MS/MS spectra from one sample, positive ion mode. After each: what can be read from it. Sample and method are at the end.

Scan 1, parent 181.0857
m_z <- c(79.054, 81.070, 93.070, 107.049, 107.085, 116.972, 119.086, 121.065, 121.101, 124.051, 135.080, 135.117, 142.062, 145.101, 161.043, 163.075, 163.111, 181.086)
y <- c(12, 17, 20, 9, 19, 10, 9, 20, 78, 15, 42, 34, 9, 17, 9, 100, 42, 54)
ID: Ion formula C10H13O3+; adduct and structure open. Elutes at 11.0 min.
Fragment ions: m/z 79.054 C6H7+; m/z 81.070 C6H9+; m/z 93.070 C7H9+ (loss of C3H4O3); m/z 107.049 C7H7O+ (loss of C3H6O2); m/z 107.085 C8H11+ (loss of C2H2O3); m/z 119.086 C9H11+ (loss of CH2O3); m/z 121.065 C8H9O+ (loss of C2H4O2); m/z 135.080 C9H11O+ (loss of CH2O2); m/z 163.075 C10H11O2+ (loss of H2O); m/z 181.086 precursor

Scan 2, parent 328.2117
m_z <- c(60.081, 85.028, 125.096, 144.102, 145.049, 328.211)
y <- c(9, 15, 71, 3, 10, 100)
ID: Ion formula probably C17H30NO5+. Elutes at 11.2 min.
Fragment ions: m/z 60.081 C3H10N+; m/z 85.028 C4H5O2+; m/z 125.096 C8H13O+; m/z 145.049 C6H9O4+; m/z 328.211 precursor

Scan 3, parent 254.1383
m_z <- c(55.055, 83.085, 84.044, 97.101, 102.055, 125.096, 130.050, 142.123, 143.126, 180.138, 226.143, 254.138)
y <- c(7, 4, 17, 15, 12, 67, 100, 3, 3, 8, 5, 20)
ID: Ion formula C13H20NO4+; adduct and structure open. Elutes at 11.0 min.
Fragment ions: m/z 55.055 C4H7+; m/z 84.044 C4H6NO+; m/z 97.101 C7H13+; m/z 102.055 C4H8NO2+; m/z 125.096 C8H13O+; m/z 130.050 C5H8NO3+; m/z 180.138 C11H18NO+ (loss of C2H2O3); m/z 226.143 C12H20NO3+ (loss of CO); m/z 254.138 precursor

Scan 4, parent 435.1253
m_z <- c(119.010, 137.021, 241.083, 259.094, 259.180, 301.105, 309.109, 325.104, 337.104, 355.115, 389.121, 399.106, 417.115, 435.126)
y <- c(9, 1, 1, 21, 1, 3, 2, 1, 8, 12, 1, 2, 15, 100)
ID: Likely formula C19H24O10 ([M+Na]+, ion C19H24NaO10+). Elutes at 10.8 min.
Fragment ions: m/z 119.010 C5H4NaO2+; m/z 241.083 C13H14NaO3+; m/z 259.094 C13H16NaO4+; m/z 301.105 C15H18NaO5+; m/z 309.109 C17H18NaO4+; m/z 325.104 C17H18NaO5+; m/z 355.115 C18H20NaO6+ (loss of CH4O4); m/z 389.121 C18H22NaO8+ (loss of CH2O2); m/z 417.115 C19H22NaO9+ (loss of H2O); m/z 435.126 precursor

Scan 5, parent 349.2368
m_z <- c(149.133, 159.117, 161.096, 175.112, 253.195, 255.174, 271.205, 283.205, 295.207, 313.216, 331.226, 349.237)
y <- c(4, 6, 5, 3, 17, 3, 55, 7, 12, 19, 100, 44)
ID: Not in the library, but it fragments like hydroxyprogesterone (CC(=O)C1(O)CCC2C3CCC4=CC(=O)CCC4(C)C3CCC21C) offset by +18.0106 = +H2O. Ion formula C21H33O4+. Treat the relationship as a lead only. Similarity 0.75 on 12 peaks. Elutes at 11.0 min.
Fragment ions: m/z 159.117 C12H15+; m/z 175.112 C12H15O+; m/z 253.195 C19H25+ (loss of C2H8O4); m/z 255.174 C18H23O+ (loss of C3H10O3); m/z 271.205 C19H27O+ (loss of C2H6O3); m/z 295.207 C21H27O+ (loss of 3 H2O); m/z 313.216 C21H29O2+ (loss of 2 H2O); m/z 331.226 C21H31O3+ (loss of H2O); m/z 349.237 precursor

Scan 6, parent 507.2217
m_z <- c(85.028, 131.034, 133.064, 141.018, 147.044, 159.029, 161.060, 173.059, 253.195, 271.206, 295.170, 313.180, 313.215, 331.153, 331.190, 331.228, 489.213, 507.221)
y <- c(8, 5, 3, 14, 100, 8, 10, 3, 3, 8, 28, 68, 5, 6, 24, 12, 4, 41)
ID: Ion formula C26H35O10+; adduct and structure open. Elutes at 11.0 min.
Fragment ions: m/z 85.028 C4H5O2+; m/z 131.034 C5H7O4+; m/z 141.018 C6H5O4+; m/z 147.044 C9H7O2+; m/z 159.029 C6H7O5+; m/z 161.060 C10H9O2+; m/z 271.206 C19H27O+; m/z 295.170 C20H23O2+; m/z 313.180 C20H25O3+; m/z 331.153 C19H23O5+; m/z 331.190 C20H27O4+; m/z 331.228 C21H31O3+; m/z 489.213 C26H33O9+ (loss of H2O); m/z 507.221 precursor

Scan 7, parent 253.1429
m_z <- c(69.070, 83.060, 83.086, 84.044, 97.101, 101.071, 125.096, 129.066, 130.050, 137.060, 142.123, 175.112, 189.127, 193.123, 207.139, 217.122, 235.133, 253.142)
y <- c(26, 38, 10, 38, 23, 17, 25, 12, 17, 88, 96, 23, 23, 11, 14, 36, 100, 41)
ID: Ion formula C14H21O4+; adduct and structure open. This ion alone may not settle the call. Elutes at 11.1 min.
Fragment ions: m/z 69.070 C5H9+; m/z 83.086 C6H11+; m/z 97.101 C7H13+; m/z 125.096 C8H13O+; m/z 137.060 C8H9O2+; m/z 175.112 C12H15O+ (loss of C2H6O3); m/z 189.127 C13H17O+ (loss of CH2O2 + H2O); m/z 193.123 C12H17O2+ (loss of C2H4O2); m/z 207.139 C13H19O2+ (loss of CH2O2); m/z 217.122 C14H17O2+ (loss of 2 H2O); m/z 235.133 C14H19O3+ (loss of H2O); m/z 253.142 precursor

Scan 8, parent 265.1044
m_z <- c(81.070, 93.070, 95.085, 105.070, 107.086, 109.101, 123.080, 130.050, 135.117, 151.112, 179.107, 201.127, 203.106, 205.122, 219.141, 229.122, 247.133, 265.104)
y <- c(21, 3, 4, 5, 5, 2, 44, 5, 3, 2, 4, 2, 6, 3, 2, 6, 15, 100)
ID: Ion formula C12H18NaO5+; adduct and structure open. This ion alone may not settle the call. Elutes at 10.9 min.
Fragment ions: m/z 81.070 C6H9+; m/z 93.070 C7H9+; m/z 95.085 C7H11+; m/z 105.070 C8H9+; m/z 107.086 C8H11+; m/z 109.101 C8H13+; m/z 123.080 C8H11O+; m/z 135.117 C10H15+; m/z 151.112 C10H15O+; m/z 179.107 C11H15O2+ (loss of CH3NaO3); m/z 265.104 precursor

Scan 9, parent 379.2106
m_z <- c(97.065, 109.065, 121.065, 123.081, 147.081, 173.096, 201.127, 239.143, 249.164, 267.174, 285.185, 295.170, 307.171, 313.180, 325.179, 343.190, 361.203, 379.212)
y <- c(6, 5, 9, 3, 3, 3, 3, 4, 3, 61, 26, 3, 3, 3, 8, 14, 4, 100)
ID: Likely formula C21H30O6 ([M+H]+, ion C21H31O6+). Elutes at 10.8 min.
Fragment ions: m/z 97.065 C6H9O+; m/z 109.065 C7H9O+; m/z 121.065 C8H9O+; m/z 123.081 C8H11O+; m/z 147.081 C10H11O+; m/z 173.096 C12H13O+; m/z 201.127 C14H17O+; m/z 249.164 C19H21+; m/z 267.174 C19H23O+; m/z 285.185 C19H25O2+ (loss of C2H6O4); m/z 295.170 C20H23O2+ (loss of CH8O4); m/z 313.180 C20H25O3+ (loss of CH6O3); m/z 325.179 C21H25O3+ (loss of 3 H2O); m/z 343.190 C21H27O4+ (loss of 2 H2O); m/z 379.212 precursor
Structure candidates for C21H30O6 [M+H]+, most likely first: 6-beta-Hydroxycortisol, CC12CCC(=O)C=C1C(O)CC1C2C(O)CC2(C)C1CCC2(O)C(=O)CO: 0.24; 18-hydroxycortisol, CC12CCC(=O)C=C1CCC1C2C(O)CC2(CO)C1CCC2(O)C(=O)CO: 0.17; CC12C=CC(=O)CC1(O)CCC1C2C(O)CC2(C)C1CCC2(O)C(=O)CO: 0.08; CC12CCC(=O)C=C1CC(O)C1C2C(O)CC2(C)C1CCC2(O)C(=O)CO: 0.07; CC12CCC(=O)C=C1CCC1C2C(O)CC2(C)C1CCC2(O)C(=O)C(O)O: 0.05; not listed: 0.39

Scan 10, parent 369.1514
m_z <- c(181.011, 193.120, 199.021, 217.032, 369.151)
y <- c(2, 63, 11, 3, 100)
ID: Likely formula C16H26O8 ([M+Na]+, ion C16H26NaO8+). Elutes at 10.9 min.
Fragment ions: m/z 193.120 C10H18NaO2+; m/z 199.021 C6H8NaO6+; m/z 217.032 C6H10NaO7+; m/z 369.151 precursor

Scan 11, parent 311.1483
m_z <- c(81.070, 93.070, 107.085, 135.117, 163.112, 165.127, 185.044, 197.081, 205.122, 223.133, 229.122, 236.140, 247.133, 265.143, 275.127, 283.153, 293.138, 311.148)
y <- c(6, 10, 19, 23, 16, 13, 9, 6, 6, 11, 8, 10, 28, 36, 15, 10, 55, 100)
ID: Ion formula C16H23O6+; adduct and structure open. Elutes at 10.9 min.
Fragment ions: m/z 81.070 C6H9+; m/z 93.070 C7H9+; m/z 107.085 C8H11+; m/z 135.117 C10H15+; m/z 163.112 C11H15O+; m/z 165.127 C11H17O+; m/z 185.044 C8H9O5+; m/z 197.081 C10H13O4+; m/z 205.122 C13H17O2+; m/z 223.133 C13H19O3+ (loss of C3H4O3); m/z 229.122 C15H17O2+ (loss of CH6O4); m/z 236.140 C14H20O3+•; m/z 247.133 C15H19O3+ (loss of CH2O2 + H2O); m/z 265.143 C15H21O4+ (loss of CH2O2); m/z 275.127 C16H19O4+ (loss of 2 H2O); m/z 283.153 C15H23O5+ (loss of CO); m/z 293.138 C16H21O5+ (loss of H2O); m/z 311.148 precursor
Structure candidates for C16H22O6 [M+H]+, most likely first: CC1=C(C(=O)O)OC2OC3(C)CCC4C(C)CCC1C24OO3: 0.18; CC1CCC2C(C3CO3)C(=O)OC3OC4(C)CCC1C32OO4: 0.09; not listed: 0.73

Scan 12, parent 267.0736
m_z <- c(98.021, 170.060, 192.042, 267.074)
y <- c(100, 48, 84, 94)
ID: Likely formula C13H12N2O3 ([M+Na]+, ion C13H12N2NaO3+). Elutes at 10.8 min.
Fragment ions: m/z 98.021 C2H5NNaO2+; m/z 170.060 C11H8NO+ (loss of C2H4NNaO2); m/z 192.042 C11H7NNaO+ (loss of C2H5NO2); m/z 267.074 precursor
Structure candidates for C13H12N2O3 [M+Na]+, most likely first: 2-[3-(1H-indol-2-yl)prop-2-enoylamino]acetic acid, O=C(O)CNC(=O)C=Cc1cc2ccccc2[nH]1: 0.15; Indolyl-3-acryloylglycine, O=C(O)CNC(=O)C=Cc1c[nH]c2ccccc12: 0.14; not listed: 0.71

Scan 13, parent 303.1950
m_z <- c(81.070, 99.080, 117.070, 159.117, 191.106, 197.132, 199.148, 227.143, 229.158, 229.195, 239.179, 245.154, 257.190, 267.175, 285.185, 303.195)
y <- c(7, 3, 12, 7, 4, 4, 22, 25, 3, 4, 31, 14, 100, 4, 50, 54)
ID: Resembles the [M+H-H2O]+ spectrum of 9-hydroxy-7-(2-hydroxypropan-2-yl)-1,4a-dimethyl-2,3,4,9,10,10a-hexahydrophenanthrene-1-carboxylic acid (CC(C)(O)c1ccc2c(c1)C(O)CC1C(C)(C(=O)O)CCCC21C, m/z 315.1955); the precursor differs by -C. Ion formula C19H27O3+. The link is tentative. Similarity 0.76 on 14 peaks. Elutes at 10.8 min.
Fragment ions: m/z 159.117 C12H15+; m/z 197.132 C15H17+; m/z 199.148 C15H19+; m/z 239.179 C18H23+ (loss of CH2O2 + H2O); m/z 257.190 C18H25O+ (loss of CH2O2); m/z 267.175 C19H23O+ (loss of 2 H2O); m/z 285.185 C19H25O2+ (loss of H2O); m/z 303.195 precursor

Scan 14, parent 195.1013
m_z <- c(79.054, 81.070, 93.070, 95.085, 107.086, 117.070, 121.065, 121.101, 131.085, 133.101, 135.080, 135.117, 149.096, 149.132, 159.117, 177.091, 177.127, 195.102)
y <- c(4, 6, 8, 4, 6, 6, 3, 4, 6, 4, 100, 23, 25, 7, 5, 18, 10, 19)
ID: Ion formula C11H15O3+; adduct and structure open. Elutes at 10.9 min.
Fragment ions: m/z 79.054 C6H7+; m/z 81.070 C6H9+; m/z 93.070 C7H9+; m/z 95.085 C7H11+; m/z 107.086 C8H11+ (loss of C3H4O3); m/z 117.070 C9H9+ (loss of C2H6O3); m/z 121.101 C9H13+ (loss of C2H2O3); m/z 131.085 C10H11+ (loss of CH2O2 + H2O); m/z 135.080 C9H11O+ (loss of C2H4O2); m/z 149.096 C10H13O+ (loss of CH2O2); m/z 177.091 C11H13O2+ (loss of H2O); m/z 195.102 precursor

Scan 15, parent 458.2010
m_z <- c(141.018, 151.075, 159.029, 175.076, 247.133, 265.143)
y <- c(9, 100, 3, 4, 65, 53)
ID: Likely formula C21H28O10 ([M+NH4]+, ion C21H32NO10+). Class: Organooxygen compounds. Elutes at 11.0 min.
Fragment ions: m/z 141.018 C6H5O4+; m/z 151.075 C9H11O2+; m/z 175.076 C11H11O2+; m/z 247.133 C15H19O3+; m/z 265.143 C15H21O4+
Structure candidates for C21H28O10 [M+NH4]+, most likely first: gamma-CEHC glucuronide, Cc1c(OC2OC(C(=O)O)C(O)C(O)C2O)cc2c(c1C)OC(C)(CCC(=O)O)CC2: 0.45; not listed: 0.55

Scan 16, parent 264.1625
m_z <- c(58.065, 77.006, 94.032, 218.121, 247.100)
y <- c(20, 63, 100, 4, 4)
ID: Level 4: C12H25NO3S | [M+H]+. Elutes at 10.9 min.
Fragment ions: m/z 58.065 C3H8N+; m/z 77.006 C2H5OS+; m/z 94.032 C2H8NOS+; m/z 218.121 C10H20NO2S+ (loss of C2H6O)

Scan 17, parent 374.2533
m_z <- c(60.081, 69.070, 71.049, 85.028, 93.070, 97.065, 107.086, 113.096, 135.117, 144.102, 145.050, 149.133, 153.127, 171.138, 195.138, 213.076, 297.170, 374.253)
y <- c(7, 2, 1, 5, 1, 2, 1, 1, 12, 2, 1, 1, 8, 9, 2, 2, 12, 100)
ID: Fragments are those of a acylcarnitine. Mass fits CAR 12:1;O2, C19H35NO6, as [M+H]+. Elutes at 11.0 min.
Fragment ions: m/z 60.081 C3H10N+; m/z 69.070 C5H9+; m/z 71.049 C4H7O+; m/z 85.028 C4H5O2+; m/z 93.070 C7H9+; m/z 97.065 C6H9O+; m/z 107.086 C8H11+; m/z 113.096 C7H13O+; m/z 135.117 C10H15+; m/z 144.102 C7H14NO2+; m/z 145.050 C6H9O4+; m/z 149.133 C11H17+; m/z 153.127 C10H17O+; m/z 171.138 C10H19O2+; m/z 195.138 C12H19O2+; m/z 297.170 C16H25O5+ (loss of C3H11NO); m/z 374.253 precursor

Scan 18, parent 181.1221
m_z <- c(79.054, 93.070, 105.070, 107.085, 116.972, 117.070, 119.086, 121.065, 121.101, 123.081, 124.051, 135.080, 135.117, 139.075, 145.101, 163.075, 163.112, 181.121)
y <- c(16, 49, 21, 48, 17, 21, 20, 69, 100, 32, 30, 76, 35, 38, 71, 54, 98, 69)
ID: Ion formula C11H17O2+; adduct and structure open. Elutes at 10.9 min.
Fragment ions: m/z 79.054 C6H7+; m/z 93.070 C7H9+ (loss of C4H8O2); m/z 105.070 C8H9+ (loss of C3H8O2); m/z 107.085 C8H11+ (loss of C3H6O2); m/z 117.070 C9H9+ (loss of C2H8O2); m/z 119.086 C9H11+ (loss of C2H6O2); m/z 121.065 C8H9O+ (loss of C3H8O); m/z 121.101 C9H13+ (loss of C2H4O2); m/z 123.081 C8H11O+ (loss of C3H6O); m/z 135.080 C9H11O+ (loss of C2H6O); m/z 135.117 C10H15+ (loss of CH2O2); m/z 139.075 C8H11O2+ (loss of C3H6); m/z 145.101 C11H13+ (loss of 2 H2O); m/z 163.112 C11H15O+ (loss of H2O); m/z 181.121 precursor

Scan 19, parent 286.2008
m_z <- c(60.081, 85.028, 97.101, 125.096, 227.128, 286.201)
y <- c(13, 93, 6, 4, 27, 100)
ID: Ion formula C15H28NO4+; adduct and structure open. Elutes at 11.0 min.
Fragment ions: m/z 60.081 C3H10N+; m/z 85.028 C4H5O2+; m/z 97.101 C7H13+; m/z 125.096 C8H13O+; m/z 227.128 C12H19O4+ (loss of C3H9N); m/z 286.201 precursor

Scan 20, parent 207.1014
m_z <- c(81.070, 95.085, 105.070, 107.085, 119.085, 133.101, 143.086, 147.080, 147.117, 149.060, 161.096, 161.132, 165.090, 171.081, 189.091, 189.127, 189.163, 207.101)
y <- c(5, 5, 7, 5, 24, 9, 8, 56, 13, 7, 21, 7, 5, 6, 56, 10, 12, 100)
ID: Ion formula C12H15O3+; adduct and structure open. Elutes at 10.9 min.
Fragment ions: m/z 81.070 C6H9+; m/z 95.085 C7H11+; m/z 105.070 C8H9+; m/z 107.085 C8H11+; m/z 119.085 C9H11+ (loss of C3H4O3); m/z 133.101 C10H13+ (loss of C2H2O3); m/z 143.086 C11H11+ (loss of CH2O2 + H2O); m/z 147.080 C10H11O+ (loss of C2H4O2); m/z 149.060 C9H9O2+ (loss of C3H6O); m/z 161.096 C11H13O+ (loss of CH2O2); m/z 165.090 C10H13O2+ (loss of C2H2O); m/z 171.081 C12H11O+ (loss of 2 H2O); m/z 189.091 C12H13O2+ (loss of H2O); m/z 207.101 precursor

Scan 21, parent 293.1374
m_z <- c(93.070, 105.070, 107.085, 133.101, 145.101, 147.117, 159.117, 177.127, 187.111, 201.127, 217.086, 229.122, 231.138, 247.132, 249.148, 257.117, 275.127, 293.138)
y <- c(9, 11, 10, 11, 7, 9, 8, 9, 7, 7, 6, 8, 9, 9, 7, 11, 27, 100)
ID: Ion formula probably C16H21O5+. Elutes at 10.9 min.
Fragment ions: m/z 93.070 C7H9+; m/z 105.070 C8H9+; m/z 107.085 C8H11+; m/z 133.101 C10H13+; m/z 145.101 C11H13+; m/z 147.117 C11H15+; m/z 159.117 C12H15+; m/z 177.127 C12H17O+; m/z 187.111 C13H15O+; m/z 201.127 C14H17O+ (loss of C2H4O4); m/z 217.086 C13H13O3+ (loss of C3H8O2); m/z 229.122 C15H17O2+ (loss of CH2O2 + H2O); m/z 231.138 C15H19O2+ (loss of CH2O3); m/z 247.132 C15H19O3+ (loss of CH2O2); m/z 249.148 C15H21O3+ (loss of CO2); m/z 257.117 C16H17O3+ (loss of 2 H2O); m/z 275.127 C16H19O4+ (loss of H2O); m/z 293.138 precursor

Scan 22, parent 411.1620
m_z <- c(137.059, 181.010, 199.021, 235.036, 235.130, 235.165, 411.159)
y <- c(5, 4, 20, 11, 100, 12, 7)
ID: Likely formula C18H28O9 ([M+Na]+, ion C18H28NaO9+). Elutes at 11.1 min.
Fragment ions: m/z 137.059 C8H9O2+; m/z 181.010 C6H6NaO5+; m/z 199.021 C6H8NaO6+; m/z 235.130 C12H20NaO3+; m/z 411.159 precursor

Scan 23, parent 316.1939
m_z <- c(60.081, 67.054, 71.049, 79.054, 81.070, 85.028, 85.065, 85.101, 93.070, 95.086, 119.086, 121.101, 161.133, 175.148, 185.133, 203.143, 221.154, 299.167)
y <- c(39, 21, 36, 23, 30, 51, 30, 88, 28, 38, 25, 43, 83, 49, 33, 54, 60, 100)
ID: Ion formula probably C16H30NO3S+. Elutes at 11.1 min.
Fragment ions: m/z 67.054 C5H7+; m/z 71.049 C4H7O+; m/z 79.054 C6H7+; m/z 81.070 C6H9+; m/z 85.028 C4H5O2+; m/z 85.065 C5H9O+; m/z 85.101 C6H13+; m/z 93.070 C7H9+; m/z 95.086 C7H11+; m/z 119.086 C9H11+; m/z 121.101 C9H13+; m/z 161.133 C12H17+; m/z 175.148 C13H19+; m/z 185.133 C14H17+; m/z 203.143 C14H19O+; m/z 221.154 C14H21O2+ (loss of C2H9NOS); m/z 299.167 C16H27O3S+ (loss of NH3)

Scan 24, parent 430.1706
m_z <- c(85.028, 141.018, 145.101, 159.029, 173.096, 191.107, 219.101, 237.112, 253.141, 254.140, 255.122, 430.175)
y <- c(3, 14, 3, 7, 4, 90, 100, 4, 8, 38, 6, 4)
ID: Likely formula C19H24O10 ([M+NH4]+, ion C19H28NO10+). Elutes at 10.8 min.
Fragment ions: m/z 141.018 C6H5O4+; m/z 159.029 C6H7O5+; m/z 173.096 C12H13O+; m/z 191.107 C12H15O2+; m/z 219.101 C13H15O3+; m/z 255.122 C13H19O5+; m/z 430.175 precursor
Structure candidates for C19H24O10 [M+NH4]+, most likely first: CC(Cc1ccc(C(C)C(=O)OC2OC(C(=O)O)C(O)C(O)C2O)cc1)C(=O)O: 0.35; CC(Cc1ccc(C(C)C(=O)O)cc1)C(=O)OC1OC(C(=O)O)C(O)C(O)C1O (in silico): 0.04; not listed: 0.61

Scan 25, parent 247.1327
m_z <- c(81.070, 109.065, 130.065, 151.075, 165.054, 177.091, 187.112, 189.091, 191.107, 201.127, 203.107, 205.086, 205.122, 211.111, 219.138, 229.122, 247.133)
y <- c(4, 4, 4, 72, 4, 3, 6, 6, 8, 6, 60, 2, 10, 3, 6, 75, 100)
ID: Ion formula C15H19O3+; adduct and structure open. Elutes at 11.0 min.
Fragment ions: m/z 81.070 C6H9+; m/z 109.065 C7H9O+; m/z 151.075 C9H11O2+ (loss of C6H8O); m/z 165.054 C9H9O3+ (loss of C6H10); m/z 187.112 C13H15O+ (loss of C2H4O2); m/z 189.091 C12H13O2+ (loss of C3H6O); m/z 191.107 C12H15O2+ (loss of C3H4O); m/z 201.127 C14H17O+ (loss of CH2O2); m/z 203.107 C13H15O2+ (loss of C2H4O); m/z 205.122 C13H17O2+ (loss of C2H2O); m/z 219.138 C14H19O2+ (loss of CO); m/z 229.122 C15H17O2+ (loss of H2O); m/z 247.133 precursor

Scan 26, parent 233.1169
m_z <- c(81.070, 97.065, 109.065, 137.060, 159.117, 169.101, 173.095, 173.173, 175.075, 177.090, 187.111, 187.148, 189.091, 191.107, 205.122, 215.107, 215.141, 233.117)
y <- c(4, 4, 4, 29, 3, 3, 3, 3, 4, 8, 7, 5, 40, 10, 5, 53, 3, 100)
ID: Ion formula C14H17O3+; adduct and structure open. Elutes at 11.0 min.
Fragment ions: m/z 81.070 C6H9+; m/z 97.065 C6H9O+; m/z 109.065 C7H9O+; m/z 137.060 C8H9O2+ (loss of C6H8O); m/z 159.117 C12H15+ (loss of C2H2O3); m/z 169.101 C13H13+ (loss of CH2O2 + H2O); m/z 173.095 C12H13O+ (loss of C2H4O2); m/z 175.075 C11H11O2+ (loss of C3H6O); m/z 177.090 C11H13O2+ (loss of C3H4O); m/z 187.111 C13H15O+ (loss of CH2O2); m/z 189.091 C12H13O2+ (loss of C2H4O); m/z 191.107 C12H15O2+ (loss of C2H2O); m/z 205.122 C13H17O2+ (loss of CO); m/z 215.107 C14H15O2+ (loss of H2O); m/z 233.117 precursor

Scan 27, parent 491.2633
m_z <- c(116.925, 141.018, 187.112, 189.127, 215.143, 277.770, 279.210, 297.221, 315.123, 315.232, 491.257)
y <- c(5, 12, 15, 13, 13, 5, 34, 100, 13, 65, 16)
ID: Ion formula C27H39O8+; adduct and structure open. Elutes at 10.8 min.
Fragment ions: m/z 141.018 C6H5O4+; m/z 187.112 C13H15O+; m/z 189.127 C13H17O+; m/z 215.143 C15H19O+; m/z 279.210 C21H27+; m/z 297.221 C21H29O+; m/z 315.123 C18H19O5+; m/z 315.232 C21H31O2+

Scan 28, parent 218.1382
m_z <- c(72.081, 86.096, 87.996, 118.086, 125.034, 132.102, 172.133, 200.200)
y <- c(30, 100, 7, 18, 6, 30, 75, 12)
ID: Ion formula C10H20NO4+; adduct and structure open. Class: Carboxylic acids and derivatives. Elutes at 11.1 min.
Fragment ions: m/z 72.081 C4H10N+; m/z 86.096 C5H12N+; m/z 118.086 C5H12NO2+; m/z 132.102 C6H14NO2+ (loss of C4H6O2); m/z 172.133 C9H18NO2+ (loss of CH2O2)

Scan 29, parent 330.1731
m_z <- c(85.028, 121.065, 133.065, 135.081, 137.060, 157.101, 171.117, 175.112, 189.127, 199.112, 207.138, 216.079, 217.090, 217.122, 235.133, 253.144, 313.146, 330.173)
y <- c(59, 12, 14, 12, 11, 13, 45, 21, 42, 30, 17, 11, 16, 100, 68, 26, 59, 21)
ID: Ion formula probably C16H28NO4S+. Elutes at 11.0 min.
Fragment ions: m/z 85.028 C4H5O2+; m/z 121.065 C8H9O+; m/z 133.065 C9H9O+; m/z 135.081 C9H11O+; m/z 137.060 C8H9O2+; m/z 157.101 C12H13+; m/z 171.117 C13H15+; m/z 175.112 C12H15O+; m/z 189.127 C13H17O+; m/z 199.112 C14H15O+; m/z 207.138 C13H19O2+; m/z 217.090 C10H17O3S+; m/z 217.122 C14H17O2+; m/z 235.133 C14H19O3+ (loss of C2H9NOS); m/z 253.144 C14H21O4+ (loss of C2H7NS); m/z 313.146 C16H25O4S+ (loss of NH3); m/z 330.173 precursor

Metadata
Organism: Homo sapiens
Sample: material: urine; method: LC-MS/MS positive, data-dependent MS2 setting IE0; treatment: nonsmokers
Project: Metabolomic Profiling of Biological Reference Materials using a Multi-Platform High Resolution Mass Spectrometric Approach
Tags: Metabolomics, Biofluid
